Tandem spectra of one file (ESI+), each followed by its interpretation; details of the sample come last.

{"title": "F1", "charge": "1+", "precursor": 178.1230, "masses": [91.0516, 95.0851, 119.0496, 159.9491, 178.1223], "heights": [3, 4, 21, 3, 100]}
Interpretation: Ion formula C11H16NO+; adduct and structure open. tR 120 s.
Peaks: 95.0851 C7H11+; 119.0496 C8H7O+; 178.1223 C11H16NO+ (precursor)

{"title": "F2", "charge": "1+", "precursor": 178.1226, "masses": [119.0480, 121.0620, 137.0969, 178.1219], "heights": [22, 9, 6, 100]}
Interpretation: Ion formula C11H16NO+; adduct and structure open. tR 482 s.
Peaks: 119.0480 C8H7O+; 178.1219 C11H16NO+ (precursor)

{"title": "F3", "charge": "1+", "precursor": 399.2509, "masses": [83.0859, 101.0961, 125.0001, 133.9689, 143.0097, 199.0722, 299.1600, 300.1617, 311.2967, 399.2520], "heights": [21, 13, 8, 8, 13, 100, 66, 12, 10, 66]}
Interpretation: Level 3: C18H39O7P | [M+H]+ | Tri(butoxyethyl)phosphate or isomer | CCCCOCCOP(=O)(OCCOCCCC)OCCOCCCC. (Organic acids and derivatives / Organic phosphoric acids and derivatives). tR 511 s.
Peaks: 83.0859 C6H11+; 101.0961 C6H13O+; 125.0001 C2H6O4P+; 143.0097 C2H8O5P+; 199.0722 C6H16O5P+; 299.1600 C12H28O6P+; 399.2520 C18H40O7P+ (precursor)

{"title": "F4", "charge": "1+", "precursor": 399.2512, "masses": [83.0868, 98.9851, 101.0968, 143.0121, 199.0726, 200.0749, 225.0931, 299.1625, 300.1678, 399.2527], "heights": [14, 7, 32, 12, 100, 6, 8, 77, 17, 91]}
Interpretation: Tentative: Tri(butoxyethyl)phosphate (C18H39O7P, [M+H]+), CCCCOCCOP(=O)(OCCOCCCC)OCCOCCCC, or a close isomer. (Organic phosphoric acids and derivatives). tR 520 s.
Peaks: 101.0968 C6H13O+; 199.0726 C6H16O5P+; 299.1625 C12H28O6P+; 399.2527 C18H40O7P+ (precursor)

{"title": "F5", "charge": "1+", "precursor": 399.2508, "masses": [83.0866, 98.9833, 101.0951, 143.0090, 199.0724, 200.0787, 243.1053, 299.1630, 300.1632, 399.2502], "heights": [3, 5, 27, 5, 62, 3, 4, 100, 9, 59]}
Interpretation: C18H39O7P, seen as [M+H]+. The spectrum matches Tri(butoxyethyl)phosphate, CCCCOCCOP(=O)(OCCOCCCC)OCCOCCCC (MSI level 2). Isomers are not excluded. Class: Organic acids and derivatives / Organic phosphoric acids and derivatives. tR 529 s.
Peaks: 98.9833 H4O4P+; 101.0951 C6H13O+ (*CCOCCCC); 199.0724 C6H16O5P+; 299.1630 C12H28O6P+ (*OP(=O)(OCCOCCCC)OCCOCCCC); 399.2502 C18H40O7P+ (precursor)

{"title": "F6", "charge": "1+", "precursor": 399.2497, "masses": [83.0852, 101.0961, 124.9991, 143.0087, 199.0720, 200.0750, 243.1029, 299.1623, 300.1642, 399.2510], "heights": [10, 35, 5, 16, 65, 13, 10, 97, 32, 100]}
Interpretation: Formula C18H39O7P, ion [M+H]+. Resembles Tri(butoxyethyl)phosphate (C(CC)COCCOP(=O)(OCCOCCCC)OCCOCCCC) but not peak for peak; possibly an isomer. Class: Organic acids and derivatives > Organic phosphoric acids and derivatives. tR 548 s.
Peaks: 83.0852 C6H11+; 101.0961 C6H13O+; 124.9991 C2H6O4P+; 199.0720 C6H16O5P+; 299.1623 C12H28O6P+; 399.2510 C18H40O7P+ (precursor)

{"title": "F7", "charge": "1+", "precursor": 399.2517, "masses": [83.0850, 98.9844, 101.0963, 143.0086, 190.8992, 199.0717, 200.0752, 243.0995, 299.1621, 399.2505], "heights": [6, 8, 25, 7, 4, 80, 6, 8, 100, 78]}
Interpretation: C18H39O7P, seen as [M+H]+. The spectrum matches Tri(butoxyethyl)phosphate, CCCCOCCOP(=O)(OCCOCCCC)OCCOCCCC (MSI level 2). A positional isomer or stereoisomer could give the same spectrum. Class: Organic acids and derivatives > Organic phosphoric acids and derivatives. tR 549 s.
Peaks: 83.0850 C6H11+; 98.9844 H4O4P+; 101.0963 C6H13O+ (*CCOCCCC); 199.0717 C6H16O5P+; 243.0995 C8H20O6P+; 299.1621 C12H28O6P+ (*OP(=O)(OCCOCCCC)OCCOCCCC); 399.2505 C18H40O7P+ (precursor)

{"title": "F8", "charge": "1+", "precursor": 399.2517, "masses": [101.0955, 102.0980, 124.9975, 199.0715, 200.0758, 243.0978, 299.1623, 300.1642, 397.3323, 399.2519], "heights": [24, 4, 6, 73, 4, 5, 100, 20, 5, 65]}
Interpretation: C18H39O7P, [M+H]+: Tri(butoxyethyl)phosphate or an isomer (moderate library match). CCCCOCCOP(=O)(OCCOCCCC)OCCOCCCC The isomer CCCCOC(C)OP(=O)(OC(C)OCCCC)OC(C)OCCCC fits about as well. Compound class: Organic acids and derivatives / Organic phosphoric acids and derivatives. tR 549 s.
Peaks: 101.0955 C6H13O+; 199.0715 C6H16O5P+; 243.0978 C8H20O6P+; 299.1623 C12H28O6P+; 399.2519 C18H40O7P+ (precursor)

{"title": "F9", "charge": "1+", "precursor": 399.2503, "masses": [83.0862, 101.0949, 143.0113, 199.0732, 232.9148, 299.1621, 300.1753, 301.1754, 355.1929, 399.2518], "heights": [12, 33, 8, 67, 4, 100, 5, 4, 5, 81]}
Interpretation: [M+H]+ of C18H39O7P: Tri(butoxyethyl)phosphate, CCCCOCCOP(=O)(OCCOCCCC)OCCOCCCC. Class: Organic phosphoric acids and derivatives. tR 552 s.
Candidates for C18H39O7P [M+H]+, with the chance of each: 91% Tri(butoxyethyl)phosphate, CCCCOCCOP(=O)(OCCOCCCC)OCCOCCCC; 9% something else
Peaks: 83.0862 C6H11+; 101.0949 C6H13O+ (*CCOCCCC); 199.0732 C6H16O5P+; 299.1621 C12H28O6P+ (*OP(=O)(OCCOCCCC)OCCOCCCC); 301.1754 C12H30O6P+; 399.2518 C18H40O7P+ (precursor)

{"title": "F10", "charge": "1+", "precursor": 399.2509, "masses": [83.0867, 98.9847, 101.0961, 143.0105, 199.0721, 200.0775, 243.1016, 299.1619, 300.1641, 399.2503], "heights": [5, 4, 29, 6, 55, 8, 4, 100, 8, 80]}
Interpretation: Tri(butoxyethyl)phosphate, C18H39O7P, [M+H]+, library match (level 2). SMILES CCCCOCCOP(=O)(OCCOCCCC)OCCOCCCC. Belongs to Organic phosphoric acids and derivatives. tR 556 s.
Peaks: 98.9847 H4O4P+; 101.0961 C6H13O+ (*CCOCCCC); 143.0105 C2H8O5P+; 199.0721 C6H16O5P+; 299.1619 C12H28O6P+ (*OP(=O)(OCCOCCCC)OCCOCCCC); 399.2503 C18H40O7P+ (precursor)

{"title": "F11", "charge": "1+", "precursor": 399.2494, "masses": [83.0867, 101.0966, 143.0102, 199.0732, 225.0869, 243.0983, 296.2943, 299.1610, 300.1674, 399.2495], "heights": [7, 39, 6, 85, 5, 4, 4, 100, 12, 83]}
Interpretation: Neutral formula C18H39O7P ([M+H]+); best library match Tri(butoxyethyl)phosphate, SMILES CCCCOCCOP(=O)(OCCOCCCC)OCCOCCCC. (Organic acids and derivatives > Organic phosphoric acids and derivatives). tR 561 s.
Peaks: 101.0966 C6H13O+ (*CCOCCCC); 143.0102 C2H8O5P+; 199.0732 C6H16O5P+; 225.0869 C8H18O5P+; 243.0983 C8H20O6P+; 299.1610 C12H28O6P+ (*OP(=O)(OCCOCCCC)OCCOCCCC); 399.2495 C18H40O7P+ (precursor)

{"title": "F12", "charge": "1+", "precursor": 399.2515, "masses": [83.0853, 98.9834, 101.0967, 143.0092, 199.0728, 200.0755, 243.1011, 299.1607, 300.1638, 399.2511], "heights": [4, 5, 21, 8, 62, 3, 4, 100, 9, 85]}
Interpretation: Tri(butoxyethyl)phosphate, C18H39O7P, [M+H]+, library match (level 2). SMILES CCCCOCCOP(=O)(OCCOCCCC)OCCOCCCC No standard was run, so an isomer is possible. Belongs to Organic phosphoric acids and derivatives. tR 566 s.
Peaks: 83.0853 C6H11+; 98.9834 H4O4P+; 101.0967 C6H13O+ (*CCOCCCC); 143.0092 C2H8O5P+; 199.0728 C6H16O5P+; 299.1607 C12H28O6P+ (*OP(=O)(OCCOCCCC)OCCOCCCC); 399.2511 C18H40O7P+ (precursor)

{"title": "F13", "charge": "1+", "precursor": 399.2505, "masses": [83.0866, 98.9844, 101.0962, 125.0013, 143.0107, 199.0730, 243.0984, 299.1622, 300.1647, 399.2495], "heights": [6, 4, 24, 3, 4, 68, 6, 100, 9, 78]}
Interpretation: [M+H]+, C18H39O7P, CCCCOCCOP(=O)(OCCOCCCC)OCCOCCCC, Tri(butoxyethyl)phosphate [level 2]. Class: Organic phosphoric acids and derivatives. tR 567 s.
Peaks: 98.9844 H4O4P+; 101.0962 C6H13O+ (*CCOCCCC); 143.0107 C2H8O5P+; 199.0730 C6H16O5P+; 243.0984 C8H20O6P+; 299.1622 C12H28O6P+ (*OP(=O)(OCCOCCCC)OCCOCCCC); 399.2495 C18H40O7P+ (precursor)

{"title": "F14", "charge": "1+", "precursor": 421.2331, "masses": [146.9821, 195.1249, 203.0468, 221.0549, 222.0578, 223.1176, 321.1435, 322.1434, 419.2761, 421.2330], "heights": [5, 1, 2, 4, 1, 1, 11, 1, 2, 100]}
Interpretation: Likely formula C18H39O7P ([M+Na]+, ion C18H39NaO7P+). Class: Organic phosphoric acids and derivatives. tR 589 s.
Candidates for C18H39O7P [M+Na]+, with the chance of each: 13% Tri(butoxyethyl)phosphate, CCCCOCCOP(=O)(OCCOCCCC)OCCOCCCC; 87% something else
Peaks: 146.9821 C2H5NaO4P+; 221.0549 C6H15NaO5P+; 321.1435 C12H27NaO6P+; 421.2330 C18H39NaO7P+ (precursor)

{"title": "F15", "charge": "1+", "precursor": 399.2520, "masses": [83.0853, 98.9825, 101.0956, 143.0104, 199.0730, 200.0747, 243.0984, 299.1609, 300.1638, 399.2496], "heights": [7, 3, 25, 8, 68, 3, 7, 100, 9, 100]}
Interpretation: C18H39O7P, seen as [M+H]+. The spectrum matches Tri(butoxyethyl)phosphate, CCCCOCCOP(=O)(OCCOCCCC)OCCOCCCC (MSI level 2). Regioisomers cannot be ruled out by MS2. Class: Organic acids and derivatives > Organic phosphoric acids and derivatives. tR 605 s.
Peaks: 83.0853 C6H11+; 101.0956 C6H13O+ (*CCOCCCC); 143.0104 C2H8O5P+; 199.0730 C6H16O5P+; 243.0984 C8H20O6P+; 299.1609 C12H28O6P+ (*OP(=O)(OCCOCCCC)OCCOCCCC); 399.2496 C18H40O7P+ (precursor)

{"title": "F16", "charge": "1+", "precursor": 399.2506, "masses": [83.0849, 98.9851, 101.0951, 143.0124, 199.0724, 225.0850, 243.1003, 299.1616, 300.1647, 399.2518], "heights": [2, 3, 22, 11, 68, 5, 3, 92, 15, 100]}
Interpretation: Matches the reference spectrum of Tri(butoxyethyl)phosphate. Formula C18H39O7P, ion [M+H]+, structure CCCCOCCOP(=O)(OCCOCCCC)OCCOCCCC. Belongs to Organic phosphoric acids and derivatives. tR 606 s.
Peaks: 83.0849 C6H11+; 101.0951 C6H13O+ (*CCOCCCC); 199.0724 C6H16O5P+; 299.1616 C12H28O6P+ (*OP(=O)(OCCOCCCC)OCCOCCCC); 399.2518 C18H40O7P+ (precursor)

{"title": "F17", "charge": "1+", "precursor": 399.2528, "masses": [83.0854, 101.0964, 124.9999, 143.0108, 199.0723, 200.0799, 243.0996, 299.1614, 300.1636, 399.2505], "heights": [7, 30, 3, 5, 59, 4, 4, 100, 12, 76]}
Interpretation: C18H39O7P, seen as [M+H]+. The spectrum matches Tri(butoxyethyl)phosphate, CCCCOCCOP(=O)(OCCOCCCC)OCCOCCCC (MSI level 2). No standard was run, so an isomer is possible. Compound class: Organic acids and derivatives > Organic phosphoric acids and derivatives. tR 607 s.
Peaks: 83.0854 C6H11+; 101.0964 C6H13O+ (*CCOCCCC); 124.9999 C2H6O4P+; 143.0108 C2H8O5P+; 199.0723 C6H16O5P+; 243.0996 C8H20O6P+; 299.1614 C12H28O6P+ (*OP(=O)(OCCOCCCC)OCCOCCCC); 399.2505 C18H40O7P+ (precursor)

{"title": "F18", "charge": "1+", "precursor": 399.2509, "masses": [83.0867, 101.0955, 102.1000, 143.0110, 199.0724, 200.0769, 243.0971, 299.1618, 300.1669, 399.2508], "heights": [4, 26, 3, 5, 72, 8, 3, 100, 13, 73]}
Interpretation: Putatively Tri(butoxyethyl)phosphate (C18H39O7P, [M+H]+): CCCCOCCOP(=O)(OCCOCCCC)OCCOCCCC. (Organic acids and derivatives / Organic phosphoric acids and derivatives). tR 613 s.
Peaks: 101.0955 C6H13O+ (*CCOCCCC); 143.0110 C2H8O5P+; 199.0724 C6H16O5P+; 299.1618 C12H28O6P+ (*OP(=O)(OCCOCCCC)OCCOCCCC); 399.2508 C18H40O7P+ (precursor)

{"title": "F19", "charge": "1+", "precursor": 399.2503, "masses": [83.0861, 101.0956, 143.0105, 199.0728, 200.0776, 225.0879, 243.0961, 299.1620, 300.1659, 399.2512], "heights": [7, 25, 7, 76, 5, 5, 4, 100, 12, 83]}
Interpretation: [M+H]+, C18H39O7P, CCCCOCCOP(=O)(OCCOCCCC)OCCOCCCC, Tri(butoxyethyl)phosphate [level 2] Stereochemistry is not determined. Compound class: Organic phosphoric acids and derivatives. tR 616 s.
Peaks: 83.0861 C6H11+; 101.0956 C6H13O+ (*CCOCCCC); 143.0105 C2H8O5P+; 199.0728 C6H16O5P+; 225.0879 C8H18O5P+; 299.1620 C12H28O6P+ (*OP(=O)(OCCOCCCC)OCCOCCCC); 399.2512 C18H40O7P+ (precursor)

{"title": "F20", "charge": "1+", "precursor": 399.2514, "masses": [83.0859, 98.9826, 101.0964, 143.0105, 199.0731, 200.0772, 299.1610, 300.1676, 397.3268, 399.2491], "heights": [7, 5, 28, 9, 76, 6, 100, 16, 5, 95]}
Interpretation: Level 2: Tri(butoxyethyl)phosphate | C18H39O7P | [M+H]+ | CCCCOCCOP(=O)(OCCOCCCC)OCCOCCCC Stereochemistry is not determined. Belongs to Organic acids and derivatives / Organic phosphoric acids and derivatives. tR 616 s.
Peaks: 83.0859 C6H11+; 101.0964 C6H13O+ (*CCOCCCC); 143.0105 C2H8O5P+; 199.0731 C6H16O5P+; 299.1610 C12H28O6P+ (*OP(=O)(OCCOCCCC)OCCOCCCC); 399.2491 C18H40O7P+ (precursor)

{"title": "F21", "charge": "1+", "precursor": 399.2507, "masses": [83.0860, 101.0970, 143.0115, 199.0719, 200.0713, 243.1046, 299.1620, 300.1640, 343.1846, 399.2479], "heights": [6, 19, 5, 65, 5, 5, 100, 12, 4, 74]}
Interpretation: Level 2: Tri(butoxyethyl)phosphate | C18H39O7P | [M+H]+ | O(CCOCCCC)P(=O)(OCCOCCCC)OCCOCCCC. Class: Organic phosphoric acids and derivatives. tR 621 s.
Peaks: 83.0860 C6H11+; 199.0719 C6H16O5P+; 299.1620 C12H28O6P+ (*OP(=O)(OCCOCCCC)OCCOCCCC); 399.2479 C18H40O7P+ (precursor)

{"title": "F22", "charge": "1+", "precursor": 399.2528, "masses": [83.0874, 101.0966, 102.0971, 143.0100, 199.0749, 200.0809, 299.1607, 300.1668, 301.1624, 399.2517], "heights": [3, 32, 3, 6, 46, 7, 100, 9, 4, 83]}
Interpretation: Putatively Tri(butoxyethyl)phosphate (C18H39O7P, [M+H]+): CCCCOCCOP(=O)(OCCOCCCC)OCCOCCCC. Belongs to Organic phosphoric acids and derivatives. tR 623 s.
Peaks: 101.0966 C6H13O+ (*CCOCCCC); 143.0100 C2H8O5P+; 299.1607 C12H28O6P+ (*OP(=O)(OCCOCCCC)OCCOCCCC); 399.2517 C18H40O7P+ (precursor)

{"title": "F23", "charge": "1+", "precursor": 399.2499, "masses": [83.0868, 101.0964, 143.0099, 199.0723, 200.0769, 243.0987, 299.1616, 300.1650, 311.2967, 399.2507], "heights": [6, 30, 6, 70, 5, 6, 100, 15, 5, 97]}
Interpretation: [M+H]+ of Tri(butoxyethyl)phosphate (C18H39O7P); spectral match. C(CCC)OCCOP(=O)(OCCOCCCC)OCCOCCCC. Class: Organic phosphoric acids and derivatives. tR 624 s.
Peaks: 101.0964 C6H13O+ (*CCOCCCC); 143.0099 C2H8O5P+; 199.0723 C6H16O5P+; 243.0987 C8H20O6P+; 299.1616 C12H28O6P+ (*OP(=O)(OCCOCCCC)OCCOCCCC); 399.2507 C18H40O7P+ (precursor)

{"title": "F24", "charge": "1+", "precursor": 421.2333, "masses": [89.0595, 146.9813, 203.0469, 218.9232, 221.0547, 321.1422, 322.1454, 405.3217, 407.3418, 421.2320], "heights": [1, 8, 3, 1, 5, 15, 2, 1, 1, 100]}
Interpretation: Likely formula C18H39O7P ([M+Na]+, ion C18H39NaO7P+). Class: Organic phosphoric acids and derivatives. tR 625 s.
Candidates for C18H39O7P [M+Na]+, with the chance of each: 13% Tri(butoxyethyl)phosphate, CCCCOCCOP(=O)(OCCOCCCC)OCCOCCCC; 87% something else
Peaks: 89.0595 C4H9O2+; 146.9813 C2H5NaO4P+; 221.0547 C6H15NaO5P+; 321.1422 C12H27NaO6P+; 421.2320 C18H39NaO7P+ (precursor)

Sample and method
MS platform: maXis
Study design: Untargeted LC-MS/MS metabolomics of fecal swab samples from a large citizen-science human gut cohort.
Run type: blank
Dataset: AmericanGut3K dataset
MassIVE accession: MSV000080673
